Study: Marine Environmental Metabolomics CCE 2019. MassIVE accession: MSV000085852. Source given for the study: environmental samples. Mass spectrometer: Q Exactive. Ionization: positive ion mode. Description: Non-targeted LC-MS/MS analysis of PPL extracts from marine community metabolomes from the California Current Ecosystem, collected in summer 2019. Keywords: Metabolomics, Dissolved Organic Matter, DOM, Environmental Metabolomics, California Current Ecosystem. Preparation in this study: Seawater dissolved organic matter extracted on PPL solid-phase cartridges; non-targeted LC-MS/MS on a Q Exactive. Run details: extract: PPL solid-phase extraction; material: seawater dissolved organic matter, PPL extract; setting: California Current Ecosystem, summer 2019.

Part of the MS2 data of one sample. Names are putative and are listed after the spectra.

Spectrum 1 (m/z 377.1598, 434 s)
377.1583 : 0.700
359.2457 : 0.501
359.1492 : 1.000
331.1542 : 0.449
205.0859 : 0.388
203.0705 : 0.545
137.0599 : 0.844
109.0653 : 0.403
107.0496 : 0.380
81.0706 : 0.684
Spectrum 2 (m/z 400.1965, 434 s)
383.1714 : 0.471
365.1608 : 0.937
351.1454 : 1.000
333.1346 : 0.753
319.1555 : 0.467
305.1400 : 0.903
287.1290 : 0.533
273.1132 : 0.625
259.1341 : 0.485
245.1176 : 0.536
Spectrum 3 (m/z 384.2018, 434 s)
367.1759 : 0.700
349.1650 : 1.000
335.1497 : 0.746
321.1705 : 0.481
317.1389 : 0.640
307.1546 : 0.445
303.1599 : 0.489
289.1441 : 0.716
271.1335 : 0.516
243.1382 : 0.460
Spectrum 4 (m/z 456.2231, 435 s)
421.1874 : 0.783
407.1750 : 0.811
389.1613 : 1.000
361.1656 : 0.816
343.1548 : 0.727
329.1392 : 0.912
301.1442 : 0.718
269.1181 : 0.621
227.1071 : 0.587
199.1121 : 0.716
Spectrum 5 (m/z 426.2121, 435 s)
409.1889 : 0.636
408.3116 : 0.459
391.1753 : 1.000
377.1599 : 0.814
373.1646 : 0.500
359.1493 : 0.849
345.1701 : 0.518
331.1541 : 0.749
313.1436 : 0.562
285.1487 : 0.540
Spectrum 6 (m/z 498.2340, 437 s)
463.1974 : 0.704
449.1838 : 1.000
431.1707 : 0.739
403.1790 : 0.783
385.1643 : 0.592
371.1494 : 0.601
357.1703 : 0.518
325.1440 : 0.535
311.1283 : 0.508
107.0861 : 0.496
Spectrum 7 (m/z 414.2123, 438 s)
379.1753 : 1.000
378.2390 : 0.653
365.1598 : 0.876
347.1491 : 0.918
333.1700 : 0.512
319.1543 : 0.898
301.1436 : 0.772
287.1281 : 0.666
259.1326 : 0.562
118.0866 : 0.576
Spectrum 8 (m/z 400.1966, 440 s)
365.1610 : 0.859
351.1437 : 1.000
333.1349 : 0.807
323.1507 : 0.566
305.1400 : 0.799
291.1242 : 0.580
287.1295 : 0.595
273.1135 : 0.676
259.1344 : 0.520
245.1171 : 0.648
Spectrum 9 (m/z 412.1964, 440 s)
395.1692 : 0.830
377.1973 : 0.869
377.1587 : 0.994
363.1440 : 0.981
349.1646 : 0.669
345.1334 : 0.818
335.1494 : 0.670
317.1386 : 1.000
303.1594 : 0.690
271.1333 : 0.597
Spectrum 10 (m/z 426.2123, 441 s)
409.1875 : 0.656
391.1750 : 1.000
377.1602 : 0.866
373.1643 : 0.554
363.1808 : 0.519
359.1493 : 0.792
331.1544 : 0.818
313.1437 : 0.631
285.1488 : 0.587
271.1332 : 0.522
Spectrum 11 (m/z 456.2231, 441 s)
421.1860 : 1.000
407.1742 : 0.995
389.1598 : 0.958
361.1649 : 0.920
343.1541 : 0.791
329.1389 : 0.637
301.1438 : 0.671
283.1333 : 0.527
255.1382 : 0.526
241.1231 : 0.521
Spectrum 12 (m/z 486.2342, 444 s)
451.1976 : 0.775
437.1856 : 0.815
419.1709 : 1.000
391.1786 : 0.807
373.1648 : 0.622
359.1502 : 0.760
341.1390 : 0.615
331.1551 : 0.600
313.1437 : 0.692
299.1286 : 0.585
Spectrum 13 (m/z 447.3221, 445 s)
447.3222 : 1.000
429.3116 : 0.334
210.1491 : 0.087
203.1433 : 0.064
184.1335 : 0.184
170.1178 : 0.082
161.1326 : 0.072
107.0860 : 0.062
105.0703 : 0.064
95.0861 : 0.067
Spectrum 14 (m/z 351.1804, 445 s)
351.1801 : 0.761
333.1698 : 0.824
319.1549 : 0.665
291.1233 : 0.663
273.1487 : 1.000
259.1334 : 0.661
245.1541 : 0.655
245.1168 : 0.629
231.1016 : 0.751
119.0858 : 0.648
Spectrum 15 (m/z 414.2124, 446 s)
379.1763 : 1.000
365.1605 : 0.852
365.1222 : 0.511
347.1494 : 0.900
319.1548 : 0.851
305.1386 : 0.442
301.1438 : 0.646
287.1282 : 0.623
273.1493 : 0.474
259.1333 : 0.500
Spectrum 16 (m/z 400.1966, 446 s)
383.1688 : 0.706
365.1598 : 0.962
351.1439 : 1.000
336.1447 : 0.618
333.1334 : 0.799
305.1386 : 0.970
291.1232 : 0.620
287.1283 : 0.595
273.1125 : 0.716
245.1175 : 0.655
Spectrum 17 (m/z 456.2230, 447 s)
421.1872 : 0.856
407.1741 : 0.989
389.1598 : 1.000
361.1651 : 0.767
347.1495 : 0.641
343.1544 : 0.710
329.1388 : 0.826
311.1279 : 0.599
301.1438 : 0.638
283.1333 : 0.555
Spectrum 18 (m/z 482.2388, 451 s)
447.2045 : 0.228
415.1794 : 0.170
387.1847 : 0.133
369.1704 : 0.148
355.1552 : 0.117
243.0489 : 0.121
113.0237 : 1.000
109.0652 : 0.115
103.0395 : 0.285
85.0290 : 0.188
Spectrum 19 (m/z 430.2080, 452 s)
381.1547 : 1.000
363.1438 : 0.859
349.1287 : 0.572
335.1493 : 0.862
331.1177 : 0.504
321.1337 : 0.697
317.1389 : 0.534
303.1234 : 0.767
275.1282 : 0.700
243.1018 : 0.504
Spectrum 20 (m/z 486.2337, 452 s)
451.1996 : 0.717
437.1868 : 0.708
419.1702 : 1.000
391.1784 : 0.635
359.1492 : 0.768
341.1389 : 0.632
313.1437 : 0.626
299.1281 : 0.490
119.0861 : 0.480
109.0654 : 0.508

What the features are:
1 (377.1598): No confident match or formula.
2 (400.1965): Likely formula C19H26O8 ([M+NH4]+, ion C19H30NO8+). Estimated probability 0.97.
Fragment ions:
- m/z 259.1341 C16H19O3+
- m/z 273.1132 C16H17O4+
- m/z 287.1290 C17H19O4+
- m/z 305.1400 C17H21O5+
- m/z 319.1555 C18H23O5+
- m/z 333.1346 C18H21O6+
- m/z 351.1454 C18H23O7+
- m/z 365.1608 C19H25O7+
- m/z 383.1714 C19H27O8+
3 (384.2018): Likely formula C19H26O7 ([M+NH4]+, ion C19H30NO7+). Estimated probability 0.98.
Fragment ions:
- m/z 243.1382 C16H19O2+
- m/z 271.1335 C17H19O3+
- m/z 289.1441 C17H21O4+
- m/z 303.1599 C18H23O4+
- m/z 307.1546 C17H23O5+
- m/z 317.1389 C18H21O5+
- m/z 321.1705 C18H25O5+
- m/z 335.1497 C18H23O6+
- m/z 349.1650 C19H25O6+
- m/z 367.1759 C19H27O7+
4 (456.2231): Likely formula C22H30O9 ([M+NH4]+, ion C22H34NO9+).
Fragment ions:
- m/z 199.1121 C14H15O+
- m/z 227.1071 C15H15O2+
- m/z 329.1392 C19H21O5+
- m/z 343.1548 C20H23O5+
- m/z 361.1656 C20H25O6+
- m/z 389.1613 C21H25O7+
- m/z 421.1874 C22H29O8+
5 (426.2121): Likely formula C21H28O8 ([M+NH4]+, ion C21H32NO8+). Estimated probability 0.95.
Fragment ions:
- m/z 285.1487 C18H21O3+
- m/z 313.1436 C19H21O4+
- m/z 331.1541 C19H23O5+
- m/z 345.1701 C20H25O5+
- m/z 359.1493 C20H23O6+
- m/z 373.1646 C21H25O6+
- m/z 377.1599 C20H25O7+
- m/z 391.1753 C21H27O7+
6 (498.2340): Likely formula C24H32O10 ([M+NH4]+, ion C24H36NO10+). Estimated probability 0.97.
Fragment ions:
- m/z 107.0861 C8H11+
- m/z 357.1703 C21H25O5+
- m/z 371.1494 C21H23O6+
- m/z 431.1707 C23H27O8+
- m/z 449.1838 C23H29O9+
- m/z 463.1974 C24H31O9+
7 (414.2123): Ion formula C20H32NO8+; adduct and structure open.
Fragment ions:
- m/z 287.1281 C17H19O4+
- m/z 301.1436 C18H21O4+
- m/z 319.1543 C18H23O5+
- m/z 333.1700 C19H25O5+
- m/z 347.1491 C19H23O6+
- m/z 365.1598 C19H25O7+
- m/z 379.1753 C20H27O7+
8 (400.1966): Likely formula C19H26O8 ([M+NH4]+, ion C19H30NO8+). Estimated probability 0.97.
Fragment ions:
- m/z 259.1344 C16H19O3+
- m/z 273.1135 C16H17O4+
- m/z 287.1295 C17H19O4+
- m/z 291.1242 C16H19O5+
- m/z 305.1400 C17H21O5+
- m/z 323.1507 C17H23O6+
- m/z 333.1349 C18H21O6+
- m/z 351.1437 C18H23O7+
- m/z 365.1610 C19H25O7+
9 (412.1964): Likely formula C20H26O8 ([M+NH4]+, ion C20H30NO8+). Estimated probability 0.98.
Fragment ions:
- m/z 271.1333 C17H19O3+
- m/z 303.1594 C18H23O4+
- m/z 317.1386 C18H21O5+
- m/z 335.1494 C18H23O6+
- m/z 345.1334 C19H21O6+
- m/z 349.1646 C19H25O6+
- m/z 363.1440 C19H23O7+
10 (426.2123): Likely formula C21H28O8 ([M+NH4]+, ion C21H32NO8+).
Fragment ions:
- m/z 285.1488 C18H21O3+
- m/z 313.1437 C19H21O4+
- m/z 331.1544 C19H23O5+
- m/z 359.1493 C20H23O6+
- m/z 363.1808 C20H27O6+
- m/z 377.1602 C20H25O7+
- m/z 391.1750 C21H27O7+
- m/z 409.1875 C21H29O8+
11 (456.2231): Likely formula C22H30O9 ([M+NH4]+, ion C22H34NO9+).
Fragment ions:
- m/z 241.1231 C16H17O2+
- m/z 329.1389 C19H21O5+
- m/z 343.1541 C20H23O5+
- m/z 361.1649 C20H25O6+
- m/z 389.1598 C21H25O7+
- m/z 421.1860 C22H29O8+
12 (486.2342): Ion formula C23H36NO10+; adduct and structure open.
Fragment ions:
- m/z 341.1390 C20H21O5+
- m/z 359.1502 C20H23O6+
- m/z 373.1648 C21H25O6+
- m/z 419.1709 C22H27O8+
- m/z 451.1976 C23H31O9+
13 (447.3221): Ion formula C26H43N2O4+; adduct and structure open. Estimated probability 1.00.
Fragment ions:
- m/z 95.0861 C7H11+
- m/z 105.0703 C8H9+
- m/z 107.0860 C8H11+
- m/z 161.1326 C12H17+
- m/z 170.1178 C9H16NO2+
- m/z 184.1335 C10H18NO2+
- m/z 203.1433 C14H19O+
- m/z 210.1491 C12H20NO2+
- m/z 429.3116 C26H41N2O3+
- m/z 447.3222 precursor
14 (351.1804): Ion formula C19H27O6+; adduct and structure open. Estimated probability 1.00.
Fragment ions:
- m/z 119.0858 C9H11+
- m/z 231.1016 C14H15O3+
- m/z 245.1541 C16H21O2+
- m/z 259.1334 C16H19O3+
- m/z 273.1487 C17H21O3+
- m/z 291.1233 C16H19O5+
- m/z 319.1549 C18H23O5+
- m/z 333.1698 C19H25O5+
- m/z 351.1801 precursor
15 (414.2124): Ion formula C20H32NO8+; adduct and structure open.
Fragment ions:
- m/z 273.1493 C17H21O3+
- m/z 287.1282 C17H19O4+
- m/z 301.1438 C18H21O4+
- m/z 305.1386 C17H21O5+
- m/z 319.1548 C18H23O5+
- m/z 347.1494 C19H23O6+
- m/z 365.1605 C19H25O7+
- m/z 379.1763 C20H27O7+
16 (400.1966): Ion formula C19H30NO8+; adduct and structure open. Estimated probability 1.00.
Fragment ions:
- m/z 273.1125 C16H17O4+
- m/z 287.1283 C17H19O4+
- m/z 291.1232 C16H19O5+
- m/z 305.1386 C17H21O5+
- m/z 333.1334 C18H21O6+
- m/z 336.1447 C17H22NO6+
- m/z 351.1439 C18H23O7+
- m/z 365.1598 C19H25O7+
17 (456.2230): Likely formula C22H30O9 ([M+NH4]+, ion C22H34NO9+). Estimated probability 0.96.
Fragment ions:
- m/z 311.1279 C19H19O4+
- m/z 329.1388 C19H21O5+
- m/z 343.1544 C20H23O5+
- m/z 347.1495 C19H23O6+
- m/z 361.1651 C20H25O6+
- m/z 389.1598 C21H25O7+
- m/z 421.1872 C22H29O8+
18 (482.2388): Likely formula C24H32O9 ([M+NH4]+, ion C24H36NO9+). Estimated probability 0.95.
Fragment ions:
- m/z 85.0290 C4H5O2+
- m/z 103.0395 C4H7O3+
- m/z 109.0652 C7H9O+
- m/z 113.0237 C5H5O3+
- m/z 355.1552 C21H23O5+
- m/z 369.1704 C22H25O5+
- m/z 447.2045 C24H31O8+
19 (430.2080): Likely formula C20H28O9 ([M+NH4]+, ion C20H32NO9+). Estimated probability 0.97.
Fragment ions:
- m/z 303.1234 C17H19O5+
- m/z 317.1389 C18H21O5+
- m/z 321.1337 C17H21O6+
- m/z 331.1177 C18H19O6+
- m/z 335.1493 C18H23O6+
- m/z 349.1287 C18H21O7+
- m/z 363.1438 C19H23O7+
- m/z 381.1547 C19H25O8+
20 (486.2337): Likely formula C23H32O10 ([M+NH4]+, ion C23H36NO10+).
Fragment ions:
- m/z 109.0654 C7H9O+
- m/z 119.0861 C9H11+
- m/z 341.1389 C20H21O5+
- m/z 359.1492 C20H23O6+
- m/z 419.1702 C22H27O8+
